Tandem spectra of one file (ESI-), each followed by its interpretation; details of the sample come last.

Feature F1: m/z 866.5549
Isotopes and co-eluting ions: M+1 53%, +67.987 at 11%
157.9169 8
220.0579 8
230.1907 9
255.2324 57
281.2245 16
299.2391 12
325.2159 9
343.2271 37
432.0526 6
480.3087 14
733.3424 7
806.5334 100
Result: [M+HCOO]- of PC 38:6;O, C46H80NO9P. Confidence 0.94. Retention time: 374 s. Collision energy 25.

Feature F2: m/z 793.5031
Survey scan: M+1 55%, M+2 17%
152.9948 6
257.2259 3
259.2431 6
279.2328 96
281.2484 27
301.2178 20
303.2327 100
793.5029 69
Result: [M-H]- of PG 18:2_20:4, C44H75O10P (rule-based lipid annotation). Double-bond positions are not determined. Retention time: 387 s. Collision energy 25.

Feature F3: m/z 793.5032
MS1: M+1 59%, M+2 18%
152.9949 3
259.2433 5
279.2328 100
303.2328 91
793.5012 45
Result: Fragments are those of a phosphatidylglycerol (or its isomer BMP). Mass fits PG 18:2_20:4, C44H75O10P, as [M-H]-. Retention time: 373 s. Collision energy 25.

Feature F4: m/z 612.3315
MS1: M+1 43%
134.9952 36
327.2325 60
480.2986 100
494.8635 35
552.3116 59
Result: Level 3: LPC 22:6 | C30H50NO7P | [M+HCOO]-. Retention time: 374 s. Collision energy 25.

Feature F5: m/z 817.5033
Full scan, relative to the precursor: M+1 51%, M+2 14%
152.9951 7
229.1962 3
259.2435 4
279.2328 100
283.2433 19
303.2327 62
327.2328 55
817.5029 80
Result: [M-H]- of PG 40:8, C46H75O10P (rule-based lipid annotation). Only the total of carbons and double bonds is known. Retention time: 375 s. Collision energy 25.

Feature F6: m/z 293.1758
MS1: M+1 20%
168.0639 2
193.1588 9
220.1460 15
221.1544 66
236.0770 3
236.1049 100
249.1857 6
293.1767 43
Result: C17H25O4-; most likely C17H26O4 as [M-H]-. No structure assigned. Confidence 0.97. Retention time: 373 s. Collision energy 25.
Structure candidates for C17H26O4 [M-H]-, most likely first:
  CC(C)(C)C1=CC(O)(CCC(=O)O)C=C(C(C)(C)C)C1=O, p=36%
  CCOC(=O)C1=CC(O)(C(C)(C)C)C(=O)C(C(C)(C)C)=C1, p=4%
  (3,5-ditert-butyl-4-hydroxyphenyl) 3-hydroxypropanoate, CC(C)(C)c1cc(OC(=O)CCO)cc(C(C)(C)C)c1O, p=4%
  none of these, p=56%

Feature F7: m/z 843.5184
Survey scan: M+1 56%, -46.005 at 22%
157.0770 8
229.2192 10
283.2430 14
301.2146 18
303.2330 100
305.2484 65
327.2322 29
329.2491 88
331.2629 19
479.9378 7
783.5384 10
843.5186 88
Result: C48H77O10P, [M-H]-: PG 42:9 or an isomer (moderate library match). Retention time: 376 s. Collision energy 25.

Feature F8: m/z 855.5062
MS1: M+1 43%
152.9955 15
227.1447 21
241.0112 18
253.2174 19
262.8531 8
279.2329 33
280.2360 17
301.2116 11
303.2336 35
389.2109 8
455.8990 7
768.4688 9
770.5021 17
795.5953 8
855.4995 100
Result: Lipid: PI 16:1_20:4 (C45H77O13P, [M-H]-). Retention time: 386 s. Collision energy 25.

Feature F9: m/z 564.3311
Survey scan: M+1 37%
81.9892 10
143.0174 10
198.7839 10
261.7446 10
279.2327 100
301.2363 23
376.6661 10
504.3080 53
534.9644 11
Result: Lipid: LPC 18:2 (C26H50NO7P, [M+HCOO]-). Retention time: 381 s. Collision energy 25.

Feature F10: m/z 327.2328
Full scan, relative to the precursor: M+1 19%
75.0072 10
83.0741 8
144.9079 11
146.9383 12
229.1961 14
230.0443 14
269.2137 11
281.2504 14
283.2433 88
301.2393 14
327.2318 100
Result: Ion formula C22H31O2-; adduct and structure open. May be an in-source fragment. Confidence 0.99. Retention time: 370 s. Collision energy 25.

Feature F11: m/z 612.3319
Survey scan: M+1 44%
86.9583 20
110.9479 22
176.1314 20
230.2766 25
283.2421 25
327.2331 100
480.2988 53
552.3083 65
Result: [M+HCOO]- of LPC 22:6, C30H50NO7P (rule-based lipid annotation). Retention time: 384 s. Collision energy 25.

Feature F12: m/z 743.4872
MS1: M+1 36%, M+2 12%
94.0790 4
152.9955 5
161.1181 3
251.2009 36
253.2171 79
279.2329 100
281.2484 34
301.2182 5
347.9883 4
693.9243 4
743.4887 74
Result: phosphatidylglycerol (or its isomer BMP); PG 34:3; C40H73O10P; [M-H]-. Sum composition; the individual chains are not resolved. Retention time: 379 s. Collision energy 25.

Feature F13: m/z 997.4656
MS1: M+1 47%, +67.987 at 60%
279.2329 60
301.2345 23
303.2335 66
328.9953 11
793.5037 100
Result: No confident match or formula. Retention time: 378 s. Collision energy 25.

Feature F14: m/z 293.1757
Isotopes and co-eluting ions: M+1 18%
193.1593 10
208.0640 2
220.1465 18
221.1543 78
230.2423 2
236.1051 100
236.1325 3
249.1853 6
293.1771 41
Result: Ion formula C17H25O4-; adduct and structure open. Confidence 1.00. Retention time: 380 s. Collision energy 25.

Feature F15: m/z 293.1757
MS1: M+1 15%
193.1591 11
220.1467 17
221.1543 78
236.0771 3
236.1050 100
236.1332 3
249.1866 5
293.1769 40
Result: Ion formula C17H25O4-; adduct and structure open. Confidence 1.00. Retention time: 387 s. Collision energy 25.

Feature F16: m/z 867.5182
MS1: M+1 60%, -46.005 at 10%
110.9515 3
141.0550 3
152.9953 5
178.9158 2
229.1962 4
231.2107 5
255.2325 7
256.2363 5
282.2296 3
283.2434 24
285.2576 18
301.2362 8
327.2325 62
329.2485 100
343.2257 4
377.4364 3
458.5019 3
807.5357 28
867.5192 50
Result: Fragments are those of a phosphatidylglycerol (or its isomer BMP). Mass fits PG 22:5_22:6, C50H77O10P, as [M-H]-. Chain lengths come from the fragments; sn-positions and double-bond positions are open. Retention time: 376 s. Collision energy 25.

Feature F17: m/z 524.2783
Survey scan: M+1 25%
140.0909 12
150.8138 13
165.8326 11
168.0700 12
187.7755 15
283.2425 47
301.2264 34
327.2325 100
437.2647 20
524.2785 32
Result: C27H43NO7P-; most likely C27H44NO7P as [M-H]-. No structure assigned. Confidence 0.92. Retention time: 381 s. Collision energy 25.

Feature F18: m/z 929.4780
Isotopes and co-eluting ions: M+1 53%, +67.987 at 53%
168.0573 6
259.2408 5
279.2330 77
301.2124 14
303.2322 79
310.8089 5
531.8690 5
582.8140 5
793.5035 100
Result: Unassigned. Retention time: 377 s. Collision energy 25.

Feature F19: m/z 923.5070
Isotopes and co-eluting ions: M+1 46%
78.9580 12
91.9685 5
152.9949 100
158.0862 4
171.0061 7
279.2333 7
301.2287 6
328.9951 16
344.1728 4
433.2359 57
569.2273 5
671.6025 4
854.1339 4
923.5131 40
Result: DLCL 36:4, CCCCCC=CC=CCCCCCCCCC(=O)OCC(O)COP(=O)(O)OCC(O)COP(=O)(O)OCC(O)COC(=O)CCCCCCCCC=CC=CCCCCC or a close isomer (C45H82O15P2, [M-H]-). Class: Glycerophospholipids. Confidence 0.97. Retention time: 374 s. Collision energy 25.
Structure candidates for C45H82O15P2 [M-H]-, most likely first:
  DLCL 36:4, CCCCCC=CC=CCCCCCCCCC(=O)OCC(O)COP(=O)(O)OCC(O)COP(=O)(O)OCC(O)COC(=O)CCCCCCCCC=CC=CCCCCC, p=41%
  none of these, p=59%

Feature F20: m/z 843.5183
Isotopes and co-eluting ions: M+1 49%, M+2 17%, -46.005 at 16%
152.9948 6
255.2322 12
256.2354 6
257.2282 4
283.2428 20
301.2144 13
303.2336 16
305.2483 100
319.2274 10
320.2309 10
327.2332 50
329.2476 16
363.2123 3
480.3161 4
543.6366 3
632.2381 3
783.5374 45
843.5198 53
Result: PG 20:3_22:6, C48H77O10P, [M-H]-; phosphatidylglycerol (or its isomer BMP) by its class-specific fragments. Retention time: 383 s. Collision energy 25.

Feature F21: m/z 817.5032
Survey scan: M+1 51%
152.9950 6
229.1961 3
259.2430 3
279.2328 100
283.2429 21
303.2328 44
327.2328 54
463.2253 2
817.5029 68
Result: Fragments are those of a phosphatidylglycerol (or its isomer BMP). Mass fits PG 40:8, C46H75O10P, as [M-H]-. Only the total of carbons and double bonds is known. Retention time: 369 s. Collision energy 25.

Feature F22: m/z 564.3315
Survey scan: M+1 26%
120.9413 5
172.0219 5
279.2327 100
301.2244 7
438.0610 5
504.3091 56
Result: lysophosphatidylcholine; LPC 18:2; C26H50NO7P; [M+HCOO]-. Retention time: 372 s. Collision energy 25.

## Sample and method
Organism: Mus musculus
MS platform: Thermo Q Exactive Plus Orbitrap
Sample: material: liver; method: negative mode, reversed phase C18; treatment: 24 h fasting, no NAC; genotype: wild type; chromatography: Reversed phase; ACQUITY UPLC CSH C18 (100 x 2.1mm,1.7um)
Study: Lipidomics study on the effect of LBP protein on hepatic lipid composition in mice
